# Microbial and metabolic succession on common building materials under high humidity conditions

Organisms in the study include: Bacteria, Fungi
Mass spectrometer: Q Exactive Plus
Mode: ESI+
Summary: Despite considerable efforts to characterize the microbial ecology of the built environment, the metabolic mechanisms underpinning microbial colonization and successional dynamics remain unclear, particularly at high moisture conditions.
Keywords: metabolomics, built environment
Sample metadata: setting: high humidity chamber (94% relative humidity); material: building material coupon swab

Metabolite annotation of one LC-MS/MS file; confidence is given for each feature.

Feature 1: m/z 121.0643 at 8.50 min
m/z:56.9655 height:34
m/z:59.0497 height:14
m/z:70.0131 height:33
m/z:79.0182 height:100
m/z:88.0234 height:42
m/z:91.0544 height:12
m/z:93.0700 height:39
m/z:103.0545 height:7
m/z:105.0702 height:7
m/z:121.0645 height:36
Composition C8H9O+; not identified further. (p = 0.97)

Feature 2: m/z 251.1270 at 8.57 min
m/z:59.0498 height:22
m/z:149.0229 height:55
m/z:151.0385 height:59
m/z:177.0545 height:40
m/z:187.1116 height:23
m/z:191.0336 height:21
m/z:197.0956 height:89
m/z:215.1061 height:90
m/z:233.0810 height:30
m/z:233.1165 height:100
Ion C14H19O4+, likely [M+H]+ of C14H18O4; structure open. (p = 0.97).
Possible structures for C14H18O4 [M+H]+ (probability): 8-hydroxy-3-(4-hydroxypentyl)-3,4-dihydroisochromen-1-one, CC(O)CCCC1Cc2cccc(O)c2C(=O)O1 0.13; not listed 0.87

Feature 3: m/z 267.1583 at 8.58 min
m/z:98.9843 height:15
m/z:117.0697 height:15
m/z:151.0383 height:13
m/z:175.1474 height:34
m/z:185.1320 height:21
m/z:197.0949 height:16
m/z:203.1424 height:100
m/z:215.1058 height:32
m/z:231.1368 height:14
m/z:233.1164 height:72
Ion C15H23O4+, likely [M+H]+ of C15H22O4; structure open. (p = 0.88).
Possible structures for C15H22O4 [M+H]+ (probability): CC(C)=C1CCC23COC(C2)C(O)(C(=O)O)CCC13 0.07; Mukaadial, CC1(C)CCCC2(C)C1C(O)C=C(C=O)C2(O)C=O 0.04; not listed 0.89

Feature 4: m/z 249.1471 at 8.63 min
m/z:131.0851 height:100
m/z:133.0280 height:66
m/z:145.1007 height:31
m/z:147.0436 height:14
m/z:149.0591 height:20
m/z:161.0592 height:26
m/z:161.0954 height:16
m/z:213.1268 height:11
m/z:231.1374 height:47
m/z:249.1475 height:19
Assigned ions: 133.0280 C8H5O2+, 131.0851 C10H11+. Composition C15H21O3+; not identified further. May be an in-source fragment. (p = 1.00)

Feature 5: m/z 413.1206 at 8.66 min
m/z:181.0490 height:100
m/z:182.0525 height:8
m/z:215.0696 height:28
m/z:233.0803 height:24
Ion C22H21O8+, likely [M+H]+ of C22H20O8; structure open. (p = 0.99).
Possible structures for C22H20O8 [M+H]+ (probability): 4'-hydroxy-3'-methoxy-(S)-mitorubrin, CC=CC1=CC2=CC(=O)C(C)(OC(=O)c3c(C)cc(O)c(O)c3OC)C(=O)C2=CO1 0.30; 6'-hydroxy-3'-methoxy-mitorubrin, CC=CC1=CC2=CC(=O)C(C)(OC(=O)c3c(OC)cc(O)c(O)c3C)C(=O)C2=CO1 0.05; not listed 0.65

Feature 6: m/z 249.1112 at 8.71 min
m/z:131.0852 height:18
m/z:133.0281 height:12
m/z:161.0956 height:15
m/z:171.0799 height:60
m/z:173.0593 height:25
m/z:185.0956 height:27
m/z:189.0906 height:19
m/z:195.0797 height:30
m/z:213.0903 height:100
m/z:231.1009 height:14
Assigned ions: 213.0903 C14H13O2+, 195.0797 C14H11O+, 171.0799 C12H11O+. Ion C14H17O4+, likely [M+H]+ of C14H16O4; structure open. Likely class: Benzopyrans. (p = 0.97).
Possible structures for C14H16O4 [M+H]+ (probability): 8-hydroxy-3-(4-oxopentyl)-3,4-dihydroisochromen-1-one, CC(=O)CCCC1Cc2cccc(O)c2C(=O)O1 0.30; not listed 0.70

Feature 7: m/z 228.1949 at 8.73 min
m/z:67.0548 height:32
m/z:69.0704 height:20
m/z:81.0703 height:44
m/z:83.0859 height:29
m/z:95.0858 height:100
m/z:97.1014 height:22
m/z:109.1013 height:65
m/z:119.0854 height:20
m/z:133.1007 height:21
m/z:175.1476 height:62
Composition C13H26NO2+; not identified further. Likely class: Fatty Acyls. (p = 1.00)

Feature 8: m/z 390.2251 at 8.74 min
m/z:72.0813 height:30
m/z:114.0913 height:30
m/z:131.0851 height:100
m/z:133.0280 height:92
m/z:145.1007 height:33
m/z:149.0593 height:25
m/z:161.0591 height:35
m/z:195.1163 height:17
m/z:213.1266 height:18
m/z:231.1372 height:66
Main product ions: 133.0280 C8H5O2+, 131.0851 C10H11+. Composition C22H32NO5+; not identified further. (p = 1.00)

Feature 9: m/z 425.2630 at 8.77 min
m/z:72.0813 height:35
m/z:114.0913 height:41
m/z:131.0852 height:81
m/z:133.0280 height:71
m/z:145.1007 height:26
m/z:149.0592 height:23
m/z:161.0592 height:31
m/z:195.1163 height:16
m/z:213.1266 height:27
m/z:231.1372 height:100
Fragments: 231.1372 C15H19O2+, 133.0280 C8H5O2+, 131.0852 C10H11+. Tentative: Berkedrimane B (C22H33NO6, [M+NH4]+), CC(=O)NC(C(=O)OC1CCC(C)(C)C2CC=C3C(=O)OCC3(O)C12C)C(C)C, or a close isomer.

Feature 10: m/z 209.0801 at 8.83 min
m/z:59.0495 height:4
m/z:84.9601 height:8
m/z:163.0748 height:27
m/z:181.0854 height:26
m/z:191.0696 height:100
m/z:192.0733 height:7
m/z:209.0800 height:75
Main product ions: 191.0696 C11H11O3+, 181.0854 C10H13O3+, 163.0748 C10H11O2+. Ion C11H13O4+, likely [M+H]+ of C11H12O4; structure open. (p = 0.97).
Possible structures for C11H12O4 [M+H]+ (probability): 8-hydroxy-6-methoxy-7-methyl-3,4-dihydroisochromen-1-one, COc1cc2c(c(O)c1C)C(=O)OCC2 0.21; 8-hydroxy-6-methoxy-5-methyl-3,4-dihydroisochromen-1-one, COc1cc(O)c2c(c1C)CCOC2=O 0.09; 3-hydroxy-6-methoxy-4,5-dimethylphthalaldehyde, COc1c(C)c(C)c(O)c(C=O)c1C=O 0.03; not listed 0.67

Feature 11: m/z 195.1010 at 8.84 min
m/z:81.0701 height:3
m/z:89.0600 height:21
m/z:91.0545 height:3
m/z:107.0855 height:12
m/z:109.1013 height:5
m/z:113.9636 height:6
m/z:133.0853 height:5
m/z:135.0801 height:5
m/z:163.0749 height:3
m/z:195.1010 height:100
Composition C11H15O3+; not identified further. (p = 1.00)

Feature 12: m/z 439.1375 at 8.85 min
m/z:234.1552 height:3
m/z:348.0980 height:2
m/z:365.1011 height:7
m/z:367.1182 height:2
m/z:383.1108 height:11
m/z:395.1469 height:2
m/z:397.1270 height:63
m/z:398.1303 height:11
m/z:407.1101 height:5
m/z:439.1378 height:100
Composition C24H23O8+; not identified further. Likely class: Coumarins and derivatives. (p = 1.00)

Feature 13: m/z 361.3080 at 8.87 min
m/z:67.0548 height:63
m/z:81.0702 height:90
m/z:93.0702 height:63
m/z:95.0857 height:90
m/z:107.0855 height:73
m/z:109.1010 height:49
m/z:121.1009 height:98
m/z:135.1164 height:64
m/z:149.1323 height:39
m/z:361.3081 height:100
Assigned ions: 121.1009 C9H13+, 107.0855 C8H11+, 95.0857 C7H11+, 81.0702 C6H9+. Composition C24H41O2+; not identified further. Likely class: Fatty Acyls. (p = 1.00)

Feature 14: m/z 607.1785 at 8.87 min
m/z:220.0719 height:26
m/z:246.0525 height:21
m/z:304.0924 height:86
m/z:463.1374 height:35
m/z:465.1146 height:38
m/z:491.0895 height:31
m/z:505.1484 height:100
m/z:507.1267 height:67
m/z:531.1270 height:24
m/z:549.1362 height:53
Composition C32H31O12+; not identified further. Likely class: Naphthopyrans. (p = 0.98)

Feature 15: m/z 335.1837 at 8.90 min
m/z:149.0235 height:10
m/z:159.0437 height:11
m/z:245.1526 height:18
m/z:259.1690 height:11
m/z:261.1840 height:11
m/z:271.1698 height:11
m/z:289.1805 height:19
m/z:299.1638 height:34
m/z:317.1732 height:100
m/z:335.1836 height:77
Main product ions: 317.1732 C19H25O4+, 299.1638 C19H23O3+, 289.1805 C18H25O3+. Composition C19H27O5+; not identified further. (p = 1.00)

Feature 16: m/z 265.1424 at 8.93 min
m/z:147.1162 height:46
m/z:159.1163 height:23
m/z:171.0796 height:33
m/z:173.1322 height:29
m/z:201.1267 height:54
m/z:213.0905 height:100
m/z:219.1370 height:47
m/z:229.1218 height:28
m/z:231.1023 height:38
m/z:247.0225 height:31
Assigned ions: 219.1370 C14H19O2+, 213.0905 C14H13O2+, 201.1267 C14H17O+. Composition C15H21O4+; not identified further. Likely class: Prenol lipids. (p = 1.00)

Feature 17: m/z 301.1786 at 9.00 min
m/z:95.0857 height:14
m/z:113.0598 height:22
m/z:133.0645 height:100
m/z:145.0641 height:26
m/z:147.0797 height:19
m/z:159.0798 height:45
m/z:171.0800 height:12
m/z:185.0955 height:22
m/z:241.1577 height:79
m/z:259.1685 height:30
Composition C19H25O3+; not identified further. (p = 1.00)

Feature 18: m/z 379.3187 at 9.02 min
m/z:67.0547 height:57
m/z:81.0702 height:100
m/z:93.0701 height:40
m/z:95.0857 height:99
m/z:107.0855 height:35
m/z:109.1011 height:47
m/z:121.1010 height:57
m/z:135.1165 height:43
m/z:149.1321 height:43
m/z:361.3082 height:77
Fragment formulas: 135.1165 C10H15+, 121.1010 C9H13+, 109.1011 C8H13+, 95.0857 C7H11+, 81.0702 C6H9+, 67.0547 C5H7+. Composition C24H43O3+; not identified further. (p = 0.98)

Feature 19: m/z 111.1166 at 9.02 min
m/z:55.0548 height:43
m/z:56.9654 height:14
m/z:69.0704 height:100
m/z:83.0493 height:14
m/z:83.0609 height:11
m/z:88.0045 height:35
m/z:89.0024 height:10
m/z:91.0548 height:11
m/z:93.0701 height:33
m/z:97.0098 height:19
Composition C8H15+; not identified further. (p = 1.00)

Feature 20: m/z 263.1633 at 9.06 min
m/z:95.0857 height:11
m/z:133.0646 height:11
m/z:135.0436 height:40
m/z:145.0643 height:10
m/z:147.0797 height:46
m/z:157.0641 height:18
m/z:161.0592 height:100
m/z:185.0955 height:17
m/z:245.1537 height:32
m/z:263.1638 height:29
Composition C16H23O3+; not identified further. (p = 1.00)

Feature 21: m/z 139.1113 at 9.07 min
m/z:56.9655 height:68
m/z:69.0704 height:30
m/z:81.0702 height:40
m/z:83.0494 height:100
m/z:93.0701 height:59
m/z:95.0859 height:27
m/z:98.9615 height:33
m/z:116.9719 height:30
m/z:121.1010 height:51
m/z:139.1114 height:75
Composition C9H15O+; not identified further. (p = 1.00)

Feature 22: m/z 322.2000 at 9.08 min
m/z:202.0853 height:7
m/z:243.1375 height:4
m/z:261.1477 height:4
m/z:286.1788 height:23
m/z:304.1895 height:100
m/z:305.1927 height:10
Assigned ions: 304.1895 C18H26NO3+, 286.1788 C18H24NO2+, 243.1375 C16H19O2+. Ion C18H28NO4+, likely [M+H]+ of C18H27NO4; structure open. (p = 0.89)

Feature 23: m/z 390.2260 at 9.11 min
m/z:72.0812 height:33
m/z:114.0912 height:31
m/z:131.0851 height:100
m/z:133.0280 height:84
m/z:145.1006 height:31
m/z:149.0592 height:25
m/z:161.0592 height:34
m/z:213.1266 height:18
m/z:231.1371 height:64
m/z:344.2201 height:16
Composition C22H32NO5+; not identified further. Likely class: Naphthofurans. (p = 1.00)

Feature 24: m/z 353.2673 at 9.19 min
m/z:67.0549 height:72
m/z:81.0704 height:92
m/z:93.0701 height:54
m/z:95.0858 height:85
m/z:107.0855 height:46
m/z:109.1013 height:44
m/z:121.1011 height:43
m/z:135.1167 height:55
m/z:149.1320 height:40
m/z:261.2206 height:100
Main product ions: 261.2206 C18H29O+, 81.0704 C6H9+. [M+H]+ of MG 18:3, C21H36O4. (p = 0.93)

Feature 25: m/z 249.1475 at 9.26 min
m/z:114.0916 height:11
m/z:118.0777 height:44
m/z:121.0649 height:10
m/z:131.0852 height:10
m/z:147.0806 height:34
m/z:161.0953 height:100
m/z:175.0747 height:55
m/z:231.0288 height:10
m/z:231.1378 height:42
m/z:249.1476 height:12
Assigned ions: 231.1378 C15H19O2+, 175.0747 C11H11O2+, 161.0953 C11H13O+, 147.0806 C10H11O+, 131.0852 C10H11+, 121.0649 C8H9O+. Composition C15H21O3+; not identified further. (p = 1.00)

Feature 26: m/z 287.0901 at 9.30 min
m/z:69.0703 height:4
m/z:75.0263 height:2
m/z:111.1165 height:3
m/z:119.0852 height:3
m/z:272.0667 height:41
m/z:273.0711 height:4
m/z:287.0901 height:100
Ion C16H15O5+, likely [M+H]+ of C16H14O5; structure open. (p = 0.98)

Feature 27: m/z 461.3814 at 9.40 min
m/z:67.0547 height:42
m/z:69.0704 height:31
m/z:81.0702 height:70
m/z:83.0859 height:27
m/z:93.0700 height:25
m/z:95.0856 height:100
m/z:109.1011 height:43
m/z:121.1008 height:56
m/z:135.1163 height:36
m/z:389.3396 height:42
Ion C26H53O6+, likely [M+H]+ of C26H52O6; structure open. (p = 0.95).
Possible structures for C26H52O6 [M+H]+ (probability): CCCCCCCCCC(O)C(O)CCC(O)C(O)CCCCCCCCCCC(=O)O (in silico) 0.09; 2,16,17,21-tetrahydroxyhexacosanoic acid, CCCCCC(O)CCCC(O)C(O)CCCCCCCCCCCCCC(O)C(=O)O 0.05; not listed 0.86

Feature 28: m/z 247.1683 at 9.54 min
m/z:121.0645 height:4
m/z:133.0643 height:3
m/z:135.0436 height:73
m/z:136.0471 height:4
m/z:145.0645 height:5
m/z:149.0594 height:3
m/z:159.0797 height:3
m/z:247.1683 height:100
Composition C16H23O2+; not identified further. (p = 0.99)

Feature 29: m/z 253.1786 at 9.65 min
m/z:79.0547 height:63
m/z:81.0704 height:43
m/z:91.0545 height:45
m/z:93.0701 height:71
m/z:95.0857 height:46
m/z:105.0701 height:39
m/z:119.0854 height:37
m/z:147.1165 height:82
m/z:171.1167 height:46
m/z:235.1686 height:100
Composition C15H25O3+; not identified further. (p = 0.99)

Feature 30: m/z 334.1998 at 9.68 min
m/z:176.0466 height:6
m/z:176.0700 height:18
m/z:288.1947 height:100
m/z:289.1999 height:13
Ion C19H28NO4+, likely [M+H]+ of C19H27NO4; structure open. (p = 0.88)

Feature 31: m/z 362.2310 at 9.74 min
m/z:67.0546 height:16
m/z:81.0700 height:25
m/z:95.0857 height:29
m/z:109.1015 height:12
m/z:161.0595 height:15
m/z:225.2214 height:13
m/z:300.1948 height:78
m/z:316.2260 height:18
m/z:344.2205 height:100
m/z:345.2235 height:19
Composition C21H32NO4+; not identified further. (p = 0.99)

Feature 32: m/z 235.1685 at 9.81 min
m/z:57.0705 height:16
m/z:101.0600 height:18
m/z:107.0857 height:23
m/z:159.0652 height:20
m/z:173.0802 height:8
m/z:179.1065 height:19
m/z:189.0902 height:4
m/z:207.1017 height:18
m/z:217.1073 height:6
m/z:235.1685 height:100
Ion C15H23O2+, likely [M+H]+ of C15H22O2; structure open. Likely class: Benzene and substituted derivatives. (p = 0.96).
Possible structures for C15H22O2 [M+H]+ (probability): 3,5-Ditert-butyl-4-hydroxybenzaldehyde, CC(C)(C)c1cc(C=O)cc(C(C)(C)C)c1O 0.30; 3,5-Di-tert-butylsalicylaldehyde, CC(C)(C)c1cc(C=O)c(O)c(C(C)(C)C)c1 0.07; not listed 0.63

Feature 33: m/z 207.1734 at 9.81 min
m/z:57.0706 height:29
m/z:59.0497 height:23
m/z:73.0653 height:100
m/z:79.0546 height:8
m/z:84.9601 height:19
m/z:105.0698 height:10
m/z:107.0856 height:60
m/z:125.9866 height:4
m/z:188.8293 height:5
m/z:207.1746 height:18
Composition C14H23O+; not identified further. (p = 1.00)

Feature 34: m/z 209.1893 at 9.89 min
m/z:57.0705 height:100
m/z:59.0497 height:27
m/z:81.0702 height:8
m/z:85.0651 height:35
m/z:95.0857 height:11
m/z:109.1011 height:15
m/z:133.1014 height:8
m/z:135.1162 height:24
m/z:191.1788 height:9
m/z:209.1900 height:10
Peaks explained: 85.0651 C5H9O+, 59.0497 C3H7O+, 57.0705 C4H9+. Composition C14H25O+; not identified further. (p = 1.00)

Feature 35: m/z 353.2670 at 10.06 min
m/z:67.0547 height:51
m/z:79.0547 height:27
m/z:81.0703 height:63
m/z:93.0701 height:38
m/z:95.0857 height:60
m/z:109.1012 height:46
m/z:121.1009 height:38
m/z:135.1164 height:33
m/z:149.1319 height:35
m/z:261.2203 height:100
[M+H]+ of MG 18:3, C21H36O4. (p = 0.93)

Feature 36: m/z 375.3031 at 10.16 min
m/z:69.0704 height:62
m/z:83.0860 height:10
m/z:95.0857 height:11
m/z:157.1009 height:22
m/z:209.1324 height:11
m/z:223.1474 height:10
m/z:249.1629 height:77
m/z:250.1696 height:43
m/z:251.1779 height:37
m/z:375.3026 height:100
Composition C28H39+; not identified further. (p = 1.00)

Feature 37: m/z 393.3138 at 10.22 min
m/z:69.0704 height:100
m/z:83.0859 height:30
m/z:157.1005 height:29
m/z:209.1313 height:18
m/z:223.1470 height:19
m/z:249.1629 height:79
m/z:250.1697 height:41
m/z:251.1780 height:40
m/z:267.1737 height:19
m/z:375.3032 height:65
Composition C28H41O+; not identified further. (p = 0.97)

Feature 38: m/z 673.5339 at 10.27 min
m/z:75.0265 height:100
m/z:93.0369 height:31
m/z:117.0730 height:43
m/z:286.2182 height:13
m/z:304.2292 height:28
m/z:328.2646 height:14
Unknown.
